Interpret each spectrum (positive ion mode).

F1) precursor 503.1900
59.0496: 2; 81.0701: 2; 93.0700: 1; 95.0492: 2; 95.0857: 2; 99.0442: 6 "C5H7O2+"; 99.0805: 1; 105.0337: 19 "C7H5O+"; 106.0371: 1; 107.0857: 2; 109.0648: 1; 109.1014: 2; 125.0962: 2; 149.0601: 100 "C9H9O2+"; 150.0634: 10; 163.0758: 3; 193.0863: 9 "C11H13O3+"; 337.1281: 2
ID: Composition C26H31O10+; not identified further. Likely class: Benzene and substituted derivatives. RT = 3.9 min

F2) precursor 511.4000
59.0497: 38 "C3H7O+"; 71.0495: 52 "C4H7O+"; 81.0701: 38 "C6H9+"; 93.0700: 54 "C7H9+"; 95.0857: 48 "C7H11+"; 99.0442: 41 "C5H7O2+"; 107.0857: 72 "C8H11+"; 109.1014: 92 "C8H13+"; 119.0857: 40 "C9H11+"; 121.1014: 39 "C9H13+"; 123.0806: 47 "C8H11O+"; 125.0963: 76 "C8H13O+"; 127.1119: 100 "C8H15O+"; 133.1013: 43 "C10H13+"; 135.1169: 35 "C10H15+"; 147.1170: 32 "C11H15+"; 151.1120: 49 "C10H15O+"; 209.1538: 53 "C13H21O2+"
ID: Composition C30H55O6+; not identified further. Likely class: Prenol lipids. RT = 3.9 min

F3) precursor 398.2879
81.0701: 7 "C6H9+"; 93.0700: 7 "C7H9+"; 95.0856: 9 "C7H11+"; 105.0337: 9 "C7H5O+"; 107.0857: 9 "C8H11+"; 109.1014: 12 "C8H13+"; 121.1013: 9 "C9H13+"; 125.0599: 7 "C7H9O2+"; 125.0963: 7 "C8H13O+"; 127.1119: 6 "C8H15O+"; 149.1327: 7 "C11H17+"; 163.0756: 9 "C10H11O2+"; 175.1485: 6 "C13H19+"; 209.1175: 100 "C12H17O3+"; 210.1210: 12; 245.0786: 28; 345.2422: 7 "C22H33O3+ loss of 2 H2O + NH3"; 363.2533: 18 "C22H35O4+ loss of H2O + NH3"
ID: Likely formula C22H36O5 ([M+NH4]+, ion C22H40NO5+). RT = 3.9 min

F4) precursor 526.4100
69.0703: 42 "C5H9+"; 71.0495: 40 "C4H7O+"; 81.0702: 46 "C6H9+"; 89.0599: 64; 93.0701: 47 "C7H9+"; 95.0856: 66 "C7H11+"; 107.0857: 85 "C8H11+"; 109.1013: 76 "C8H13+"; 119.0857: 44 "C9H11+"; 121.1013: 48 "C9H13+"; 125.0963: 100 "C8H13O+"; 127.1119: 94 "C8H15O+"; 133.1015: 51 "C10H13+"; 143.1069: 59 "C8H15O2+"; 147.1169: 46 "C11H15+"; 149.1329: 42 "C11H17+"; 155.1070: 50 "C9H15O2+"; 227.2009: 40 "C14H27O2+"
ID: Likely formula C30H52O6 ([M+NH4]+, ion C30H56NO6+). Likely class: Prenol lipids. RT = 4.1 min

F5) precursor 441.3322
69.0704: 41 "C5H9+"; 81.0702: 79 "C6H9+"; 83.0859: 38 "C6H11+"; 90.9767: 39; 93.0701: 38 "C7H9+"; 95.0857: 100 "C7H11+"; 97.0650: 37 "C6H9O+"; 107.0857: 54 "C8H11+"; 109.1014: 97 "C8H13+"; 119.0857: 36 "C9H11+"; 121.1013: 71 "C9H13+"; 123.1170: 50 "C9H15+"; 125.0962: 43 "C8H13O+"; 133.1015: 42 "C10H13+"; 135.1167: 55 "C10H15+"; 147.1172: 36 "C11H15+"; 149.1327: 53 "C11H17+"; 423.3242: 96 "C24H43N2O4+ loss of H2O"
ID: Ion C24H45N2O5+; neutral C24H44N2O5, RDBE 4; structure open. RT = 5.1 min

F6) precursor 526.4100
57.0704: 48 "C4H9+"; 69.0703: 20 "C5H9+"; 71.0859: 49 "C5H11+"; 81.0701: 30 "C6H9+"; 83.0859: 20 "C6H11+"; 85.0650: 18 "C5H9O+"; 85.1013: 29 "C6H13+"; 89.0599: 100; 95.0857: 24 "C7H11+"; 99.0442: 31 "C5H7O2+"; 107.0856: 23 "C8H11+"; 109.1015: 27 "C8H13+"; 133.0862: 56; 133.1014: 24 "C10H13+"; 149.1325: 20 "C11H17+"; 175.1118: 19 "C12H15O+"; 193.1226: 24 "C12H17O2+"; 211.1330: 24 "C12H19O3+"
ID: Likely formula C30H52O6 ([M+NH4]+, ion C30H56NO6+). RT = 5.2 min

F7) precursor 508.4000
57.0704: 28 "C4H9+"; 69.0703: 50 "C5H9+"; 81.0702: 51 "C6H9+"; 83.0858: 26 "C6H11+"; 93.0702: 52 "C7H9+"; 95.0855: 45 "C7H11+"; 99.0441: 34 "C5H7O2+"; 107.0856: 48 "C8H11+"; 109.1013: 55 "C8H13+"; 121.1012: 45 "C9H13+"; 125.0966: 34 "C8H13O+"; 127.1121: 31 "C8H15O+"; 133.1014: 38 "C10H13+"; 149.1327: 30 "C11H17+"; 153.0913: 64 "C9H13O2+"; 297.2787: 100 "C19H37O2+"; 373.2336: 28; 467.3500: 33
ID: Likely formula C30H50O5 ([M+NH4]+, ion C30H54NO5+). RT = 5.3 min

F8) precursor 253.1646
57.0341: 8 "C3H5O+"; 59.0497: 31 "C3H7O+"; 69.0341: 6 "C4H5O+"; 71.0496: 45 "C4H7O+"; 81.0702: 5 "C6H9+"; 83.0494: 100 "C5H7O+"; 85.0652: 9 "C5H9O+"; 87.0443: 27 "C4H7O2+"; 90.9768: 19; 99.0442: 20 "C5H7O2+"; 101.0597: 30 "C5H9O2+"; 127.0753: 9 "C7H11O2+"; 129.0911: 6 "C7H13O2+"; 141.0914: 13 "C8H13O2+"; 159.1023: 16 "C8H15O3+ loss of C3H10O3"; 177.1121: 7 "C8H17O4+ loss of C3H8O2"; 208.9848: 5; 253.1648: 7 "C11H25O6+ (precursor)"
ID: Likely formula C11H24O6 ([M+H]+, ion C11H25O6+). RT = 8.3 min.
Possible structures for C11H24O6 [M+H]+ (probability): CC(O)COCC(CO)(CO)COCC(C)O (in silico): 15%; not listed: 85%

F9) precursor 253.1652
55.0549: 7 "C4H7+"; 57.0341: 4 "C3H5O+"; 57.0705: 5 "C4H9+"; 59.0497: 30 "C3H7O+"; 69.0339: 5 "C4H5O+"; 71.0496: 56 "C4H7O+"; 83.0494: 100 "C5H7O+"; 85.0648: 9 "C5H9O+"; 87.0443: 33 "C4H7O2+"; 89.0602: 4 "C4H9O2+"; 90.9769: 17; 99.0443: 7 "C5H7O2+"; 101.0599: 29 "C5H9O2+"; 127.0752: 5 "C7H11O2+"; 129.0909: 6 "C7H13O2+"; 141.0910: 5 "C8H13O2+"; 159.1022: 17 "C8H15O3+ loss of C3H10O3"; 200.9189: 5
ID: Likely formula C11H24O6 ([M+H]+, ion C11H25O6+). RT = 8.7 min.
Possible structures for C11H24O6 [M+H]+ (probability): CC(O)COCC(CO)(CO)COCC(C)O (in silico): 15%; not listed: 85%

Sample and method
Species: Homo sapiens
Mass spectrometer: Q Exactive
Sample metadata: time: day 6; method: C18 reverse phase, positive ESI, Q Exactive; extract: ethanol-water (9:1); material: arm skin swab
Tags: SEED, untargeted metabolomics, fecal
